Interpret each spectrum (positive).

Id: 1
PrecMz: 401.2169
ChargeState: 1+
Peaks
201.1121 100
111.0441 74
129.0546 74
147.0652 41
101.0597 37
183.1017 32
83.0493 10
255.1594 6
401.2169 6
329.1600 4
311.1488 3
Composition C20H33O8+; not identified further. Likely class: Carboxylic acids and derivatives. It comes off at 8 s.
Assigned peaks: m/z 83.0493 C5H7O+ | m/z 101.0597 C5H9O2+ | m/z 111.0441 C6H7O2+ | m/z 129.0546 C6H9O3+ | m/z 147.0652 C6H11O4+ | m/z 183.1017 C10H15O3+ | m/z 201.1121 C10H17O4+ | m/z 255.1594 C14H23O4+ | m/z 401.2169 C20H33O8+ precursor

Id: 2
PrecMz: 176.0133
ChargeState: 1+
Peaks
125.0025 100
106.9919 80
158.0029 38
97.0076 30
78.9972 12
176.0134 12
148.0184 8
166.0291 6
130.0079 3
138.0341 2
No annotation. It comes off at 33 s.

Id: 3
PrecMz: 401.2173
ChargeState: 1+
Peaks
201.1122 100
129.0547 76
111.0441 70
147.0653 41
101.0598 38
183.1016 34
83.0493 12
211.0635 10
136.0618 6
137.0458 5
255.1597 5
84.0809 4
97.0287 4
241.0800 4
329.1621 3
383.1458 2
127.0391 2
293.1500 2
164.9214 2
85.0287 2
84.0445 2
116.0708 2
Composition C20H33O8+; not identified further. Likely class: Carboxylic acids and derivatives. It comes off at 40 s.
Assigned peaks: m/z 83.0493 C5H7O+ | m/z 101.0598 C5H9O2+ | m/z 111.0441 C6H7O2+ | m/z 129.0547 C6H9O3+ | m/z 147.0653 C6H11O4+ | m/z 183.1016 C10H15O3+ | m/z 201.1122 C10H17O4+ | m/z 255.1597 C14H23O4+

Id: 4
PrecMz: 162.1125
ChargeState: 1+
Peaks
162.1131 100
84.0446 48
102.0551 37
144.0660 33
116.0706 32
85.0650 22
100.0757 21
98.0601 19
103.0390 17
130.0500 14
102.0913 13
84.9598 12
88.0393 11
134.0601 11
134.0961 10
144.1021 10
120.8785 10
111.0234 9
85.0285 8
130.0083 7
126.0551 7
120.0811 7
Composition C7H16NO3+; not identified further. It comes off at 40 s.
Assigned peaks: m/z 84.0446 C4H6NO+ loss of C3H10O2 | m/z 85.0285 C4H5O2+ loss of C3H11NO | m/z 85.0650 C5H9O+ loss of C2H7NO2 | m/z 88.0393 C3H6NO2+ loss of C4H10O | m/z 98.0601 C5H8NO+ loss of C2H8O2 | m/z 100.0757 C5H10NO+ loss of C2H6O2 | m/z 102.0551 C4H8NO2+ loss of C3H8O | m/z 102.0913 C5H12NO+ loss of C2H4O2 | m/z 103.0390 C4H7O3+ loss of C3H9N | m/z 116.0706 C5H10NO2+ loss of C2H6O | m/z 144.1021 C7H14NO2+ loss of H2O | m/z 162.1131 C7H16NO3+ precursor

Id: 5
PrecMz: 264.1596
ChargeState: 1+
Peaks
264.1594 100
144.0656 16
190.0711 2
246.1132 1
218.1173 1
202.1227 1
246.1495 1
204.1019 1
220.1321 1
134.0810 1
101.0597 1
Composition C15H22NO3+; not identified further. It comes off at 42 s.
Assigned peaks: m/z 144.0656 C6H10NO3+ | m/z 202.1227 C13H16NO+ loss of C2H6O2 | m/z 204.1019 C12H14NO2+ loss of C3H8O | m/z 218.1173 C13H16NO2+ loss of C2H6O | m/z 246.1495 C15H20NO2+ loss of H2O | m/z 264.1594 C15H22NO3+ precursor

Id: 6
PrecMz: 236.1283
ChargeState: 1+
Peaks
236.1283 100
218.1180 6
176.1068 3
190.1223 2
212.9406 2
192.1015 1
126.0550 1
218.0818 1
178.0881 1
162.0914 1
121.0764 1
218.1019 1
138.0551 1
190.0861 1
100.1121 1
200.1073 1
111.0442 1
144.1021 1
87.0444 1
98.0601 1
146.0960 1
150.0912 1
Composition C13H18NO3+; not identified further. It comes off at 43 s.
Assigned peaks: m/z 87.0444 C4H7O2+ | m/z 98.0601 C5H8NO+ | m/z 100.1121 C6H14N+ | m/z 111.0442 C6H7O2+ | m/z 126.0550 C6H8NO2+ | m/z 138.0551 C7H8NO2+ loss of C6H10O | m/z 144.1021 C7H14NO2+ loss of C6H4O | m/z 146.0960 C10H12N+ loss of C3H6O3 | m/z 150.0912 C9H12NO+ loss of C4H6O2 | m/z 162.0914 C10H12NO+ loss of C3H6O2 | m/z 176.1068 C11H14NO+ loss of C2H4O2 | m/z 190.0861 C11H12NO2+ loss of C2H6O | m/z 190.1223 C12H16NO+ loss of CH2O2 | m/z 192.1015 C11H14NO2+ loss of C2H4O | m/z 200.1073 C13H14NO+ loss of 2 H2O | m/z 218.1180 C13H16NO2+ loss of H2O | m/z 236.1283 C13H18NO3+ precursor
Possible structures for C13H17NO3 [M+H]+ (probability): Virosine B, O=C1C=C2CC3C(O)CC2(O1)C1CCCCN31 (0.16) | O=C1C=C2CC(O)C3CC2(O1)C1CCCCN31 (0.04) | O=C1C=C2C(O)CC3CC2(O1)C1CCCCN31 (0.03) | something else (0.77)

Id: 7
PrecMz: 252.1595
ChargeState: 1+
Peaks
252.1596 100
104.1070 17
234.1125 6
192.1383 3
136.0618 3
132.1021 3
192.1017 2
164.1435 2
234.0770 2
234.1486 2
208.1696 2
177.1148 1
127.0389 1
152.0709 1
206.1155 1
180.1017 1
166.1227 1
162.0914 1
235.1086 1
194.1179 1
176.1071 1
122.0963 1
Composition C14H22NO3+; not identified further. It comes off at 44 s.
Assigned peaks: m/z 104.1070 C5H14NO+ | m/z 122.0963 C8H12N+ | m/z 127.0389 C6H7O3+ | m/z 132.1021 C6H14NO2+ | m/z 152.0709 C8H10NO2+ | m/z 162.0914 C10H12NO+ loss of C4H10O2 | m/z 164.1435 C11H18N+ loss of C3H4O3 | m/z 166.1227 C10H16NO+ loss of C4H6O2 | m/z 176.1071 C11H14NO+ loss of C3H8O2 | m/z 180.1017 C10H14NO2+ loss of C4H8O | m/z 192.1017 C11H14NO2+ loss of C3H8O | m/z 192.1383 C12H18NO+ loss of C2H4O2 | m/z 194.1179 C11H16NO2+ loss of C3H6O | m/z 208.1696 C13H22NO+ loss of CO2 | m/z 234.1486 C14H20NO2+ loss of H2O | m/z 252.1596 C14H22NO3+ precursor

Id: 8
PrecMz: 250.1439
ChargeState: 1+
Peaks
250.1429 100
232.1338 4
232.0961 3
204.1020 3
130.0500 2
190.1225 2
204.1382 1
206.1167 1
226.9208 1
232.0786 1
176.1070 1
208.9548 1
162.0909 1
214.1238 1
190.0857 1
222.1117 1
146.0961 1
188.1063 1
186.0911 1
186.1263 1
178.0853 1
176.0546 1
Composition C14H20NO3+; not identified further. It comes off at 44 s.
Assigned peaks: m/z 130.0500 C5H8NO3+ | m/z 146.0961 C10H12N+ | m/z 162.0909 C10H12NO+ loss of C4H8O2 | m/z 176.1070 C11H14NO+ loss of C3H6O2 | m/z 186.0911 C12H12NO+ loss of C2H8O2 | m/z 188.1063 C12H14NO+ loss of C2H6O2 | m/z 190.0857 C11H12NO2+ loss of C3H8O | m/z 190.1225 C12H16NO+ loss of C2H4O2 | m/z 204.1020 C12H14NO2+ loss of C2H6O | m/z 204.1382 C13H18NO+ loss of CH2O2 | m/z 206.1167 C12H16NO2+ loss of C2H4O | m/z 222.1117 C12H16NO3+ loss of C2H4 | m/z 232.1338 C14H18NO2+ loss of H2O | m/z 250.1429 C14H20NO3+ precursor

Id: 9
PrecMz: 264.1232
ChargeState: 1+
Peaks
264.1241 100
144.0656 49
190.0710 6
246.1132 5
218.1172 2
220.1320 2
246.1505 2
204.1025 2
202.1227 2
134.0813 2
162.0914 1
C14H18NO4+; most likely C14H17NO4 as [M+H]+. No structure assigned. It comes off at 44 s.
Assigned peaks: m/z 144.0656 C6H10NO3+ | m/z 202.1227 C13H16NO+ loss of CH2O3 | m/z 204.1025 C12H14NO2+ loss of C2H4O2 | m/z 218.1172 C13H16NO2+ loss of CH2O2 | m/z 246.1132 C14H16NO3+ loss of H2O | m/z 264.1241 C14H18NO4+ precursor
Possible structures for C14H17NO4 [M+H]+ (probability): 2-morpholin-4-yl-4-oxo-4-phenylbutanoic acid, O=C(CC(C(=O)O)N1CCOCC1)c1ccccc1 (0.31) | something else (0.69)

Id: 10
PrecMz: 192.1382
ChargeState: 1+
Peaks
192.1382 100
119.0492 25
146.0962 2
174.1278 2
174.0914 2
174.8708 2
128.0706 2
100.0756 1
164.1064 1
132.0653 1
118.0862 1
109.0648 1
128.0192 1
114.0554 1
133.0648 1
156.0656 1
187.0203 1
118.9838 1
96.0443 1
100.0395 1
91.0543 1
Composition C12H18NO+; not identified further. It comes off at 44 s.
Assigned peaks: m/z 100.0756 C5H10NO+ loss of C7H8 | m/z 119.0492 C8H7O+ loss of C4H11N | m/z 146.0962 C10H12N+ loss of C2H6O | m/z 164.1064 C10H14NO+ loss of C2H4 | m/z 174.1278 C12H16N+ loss of H2O | m/z 192.1382 C12H18NO+ precursor

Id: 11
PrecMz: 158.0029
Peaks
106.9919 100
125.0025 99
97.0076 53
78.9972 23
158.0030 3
Unknown. It comes off at 46 s.

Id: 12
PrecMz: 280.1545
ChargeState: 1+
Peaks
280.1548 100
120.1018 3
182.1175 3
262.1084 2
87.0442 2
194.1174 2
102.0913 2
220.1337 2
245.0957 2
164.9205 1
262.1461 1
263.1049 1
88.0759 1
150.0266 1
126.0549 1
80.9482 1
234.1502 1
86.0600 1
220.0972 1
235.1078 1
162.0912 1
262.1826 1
Composition C15H22NO4+; not identified further. It comes off at 46 s.
Assigned peaks: m/z 86.0600 C4H8NO+ | m/z 87.0442 C4H7O2+ | m/z 88.0759 C4H10NO+ | m/z 102.0913 C5H12NO+ | m/z 120.1018 C5H14NO2+ | m/z 126.0549 C6H8NO2+ | m/z 162.0912 C10H12NO+ | m/z 182.1175 C10H16NO2+ loss of C5H6O2 | m/z 194.1174 C11H16NO2+ loss of C4H6O2 | m/z 220.0972 C12H14NO3+ loss of C3H8O | m/z 220.1337 C13H18NO2+ loss of C2H4O2 | m/z 280.1548 C15H22NO4+ precursor

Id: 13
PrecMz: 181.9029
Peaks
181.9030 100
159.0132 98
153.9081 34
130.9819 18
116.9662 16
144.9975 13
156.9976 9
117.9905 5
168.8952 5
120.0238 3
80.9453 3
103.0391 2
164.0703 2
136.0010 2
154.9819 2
No confident match or formula. It comes off at 49 s.

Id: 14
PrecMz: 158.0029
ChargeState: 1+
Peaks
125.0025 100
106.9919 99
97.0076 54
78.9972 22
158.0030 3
No confident match or formula. It comes off at 52 s.

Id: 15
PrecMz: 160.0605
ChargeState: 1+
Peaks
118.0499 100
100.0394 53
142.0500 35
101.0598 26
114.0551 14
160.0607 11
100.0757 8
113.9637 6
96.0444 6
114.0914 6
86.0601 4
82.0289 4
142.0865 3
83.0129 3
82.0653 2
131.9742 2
C6H10NO4+; most likely C6H9NO4 as [M+H]+. No structure assigned. It comes off at 53 s.
Assigned peaks: m/z 86.0601 C4H8NO+ loss of C2H2O3 | m/z 96.0444 C5H6NO+ loss of CH2O2 + H2O | m/z 100.0394 C4H6NO2+ loss of C2H4O2 | m/z 101.0598 C5H9O2+ loss of CHNO2 | m/z 114.0551 C5H8NO2+ loss of CH2O2 | m/z 118.0499 C4H8NO3+ loss of C2H2O | m/z 142.0500 C6H8NO3+ loss of H2O | m/z 160.0607 C6H10NO4+ precursor

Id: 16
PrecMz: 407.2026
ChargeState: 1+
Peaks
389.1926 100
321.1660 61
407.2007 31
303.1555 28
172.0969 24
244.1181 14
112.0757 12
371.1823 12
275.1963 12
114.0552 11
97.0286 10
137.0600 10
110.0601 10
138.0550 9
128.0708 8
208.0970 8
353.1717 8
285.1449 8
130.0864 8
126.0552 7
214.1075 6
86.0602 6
Formula C17H30N2O9 ([M+H]+), rings plus double bonds: 4. No structure assigned. It comes off at 54 s.
Assigned peaks: m/z 86.0602 C4H8NO+ | m/z 97.0286 C5H5O2+ | m/z 110.0601 C6H8NO+ | m/z 112.0757 C6H10NO+ | m/z 114.0552 C5H8NO2+ | m/z 126.0552 C6H8NO2+ | m/z 128.0708 C6H10NO2+ | m/z 130.0864 C6H12NO2+ | m/z 137.0600 C8H9O2+ | m/z 138.0550 C7H8NO2+ | m/z 172.0969 C8H14NO3+ | m/z 208.0970 C11H14NO3+ | m/z 214.1075 C10H16NO4+ | m/z 244.1181 C11H18NO5+ | m/z 275.1963 C13H27N2O4+ | m/z 285.1449 C13H21N2O5+ | m/z 303.1555 C13H23N2O6+ | m/z 321.1660 C13H25N2O7+ loss of C4H6O2 | m/z 353.1717 C17H25N2O6+ loss of 3 H2O | m/z 371.1823 C17H27N2O7+ loss of 2 H2O | m/z 389.1926 C17H29N2O8+ loss of H2O | m/z 407.2007 C17H31N2O9+ precursor

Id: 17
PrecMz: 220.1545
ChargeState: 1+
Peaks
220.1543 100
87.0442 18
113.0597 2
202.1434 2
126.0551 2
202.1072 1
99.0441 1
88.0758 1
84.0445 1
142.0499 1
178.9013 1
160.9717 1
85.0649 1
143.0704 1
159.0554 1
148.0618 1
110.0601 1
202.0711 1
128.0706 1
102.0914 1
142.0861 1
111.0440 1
Composition C10H22NO4+; not identified further. It comes off at 55 s.
Assigned peaks: m/z 84.0445 C4H6NO+ | m/z 85.0649 C5H9O+ | m/z 87.0442 C4H7O2+ | m/z 88.0758 C4H10NO+ | m/z 99.0441 C5H7O2+ | m/z 113.0597 C6H9O2+ | m/z 202.1434 C10H20NO3+ loss of H2O | m/z 220.1543 C10H22NO4+ precursor
Possible structures for C10H22NO4 [M]+ (probability): [4-[(2R)-2,3-dihydroxypropoxy]-4-oxobutyl]-trimethylazanium, C[N+](C)(C)CCCC(=O)OCC(O)CO (0.39) | something else (0.61)

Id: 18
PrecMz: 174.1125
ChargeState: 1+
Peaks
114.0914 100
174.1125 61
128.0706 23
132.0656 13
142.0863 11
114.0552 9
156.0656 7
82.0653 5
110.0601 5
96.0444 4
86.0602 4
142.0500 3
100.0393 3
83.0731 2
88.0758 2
C8H16NO3+; most likely C8H15NO3 as [M+H]+. No structure assigned. It comes off at 55 s.
Assigned peaks: m/z 82.0653 C5H8N+ loss of C3H8O3 | m/z 110.0601 C6H8NO+ loss of C2H8O2 | m/z 114.0552 C5H8NO2+ loss of C3H8O | m/z 114.0914 C6H12NO+ loss of C2H4O2 | m/z 128.0706 C6H10NO2+ loss of C2H6O | m/z 132.0656 C5H10NO3+ loss of C3H6 | m/z 142.0863 C7H12NO2+ loss of CH4O | m/z 174.1125 C8H16NO3+ precursor

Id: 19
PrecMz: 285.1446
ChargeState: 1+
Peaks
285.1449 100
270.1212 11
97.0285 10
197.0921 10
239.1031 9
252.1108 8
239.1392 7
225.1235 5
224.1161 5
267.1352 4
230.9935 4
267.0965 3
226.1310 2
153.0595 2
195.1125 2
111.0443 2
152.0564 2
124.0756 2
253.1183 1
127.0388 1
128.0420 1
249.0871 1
C13H21N2O5+; most likely C13H20N2O5 as [M+H]+. No structure assigned. It comes off at 57 s.
Assigned peaks: m/z 97.0285 C5H5O2+ | m/z 111.0443 C6H7O2+ | m/z 124.0756 C7H10NO+ | m/z 127.0388 C6H7O3+ | m/z 152.0564 C4H10NO5+ | m/z 195.1125 C10H15N2O2+ loss of C3H6O3 | m/z 197.0921 C9H13N2O3+ loss of C4H8O2 | m/z 224.1161 C11H16N2O3+• | m/z 225.1235 C11H17N2O3+ loss of C2H4O2 | m/z 226.1310 C11H18N2O3+• | m/z 239.1031 C11H15N2O4+ loss of C2H6O | m/z 239.1392 C12H19N2O3+ loss of CH2O2 | m/z 252.1108 C12H16N2O4+• | m/z 253.1183 C12H17N2O4+ loss of CH4O | m/z 270.1212 C12H18N2O5+• | m/z 285.1449 C13H21N2O5+ precursor
Possible structures for C13H20N2O5 [M+H]+ (probability): Palythene, CC=CNC1=C(OC)C(=NCC(=O)O)CC(O)(CO)C1 (0.30) | something else (0.70)

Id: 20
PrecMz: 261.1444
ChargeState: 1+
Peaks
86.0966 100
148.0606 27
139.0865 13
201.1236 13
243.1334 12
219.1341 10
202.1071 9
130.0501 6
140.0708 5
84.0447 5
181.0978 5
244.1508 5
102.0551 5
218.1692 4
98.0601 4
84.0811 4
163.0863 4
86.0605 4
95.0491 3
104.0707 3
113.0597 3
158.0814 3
C11H21N2O5+; most likely C11H20N2O5 as [M+H]+. No structure assigned. It comes off at 59 s.
Assigned peaks: m/z 84.0447 C4H6NO+ | m/z 86.0966 C5H12N+ | m/z 102.0551 C4H8NO2+ | m/z 130.0501 C5H8NO3+ | m/z 139.0865 C7H11N2O+ | m/z 140.0708 C7H10NO2+ | m/z 148.0606 C5H10NO4+ | m/z 181.0978 C9H13N2O2+ loss of C2H8O3 | m/z 201.1236 C9H17N2O3+ loss of C2H4O2 | m/z 202.1071 C9H16NO4+ loss of C2H5NO | m/z 219.1341 C9H19N2O4+ loss of C2H2O | m/z 243.1334 C11H19N2O4+ loss of H2O

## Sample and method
Source given for the study: environmental samples
Instrument: Q Exactive
Study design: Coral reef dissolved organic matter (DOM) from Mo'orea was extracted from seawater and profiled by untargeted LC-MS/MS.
Method: Q Exactive LC-MS/MS, PPL extract
Material: seawater DOM (PPL extract)
Setting: coral reef, Mo'orea
Project: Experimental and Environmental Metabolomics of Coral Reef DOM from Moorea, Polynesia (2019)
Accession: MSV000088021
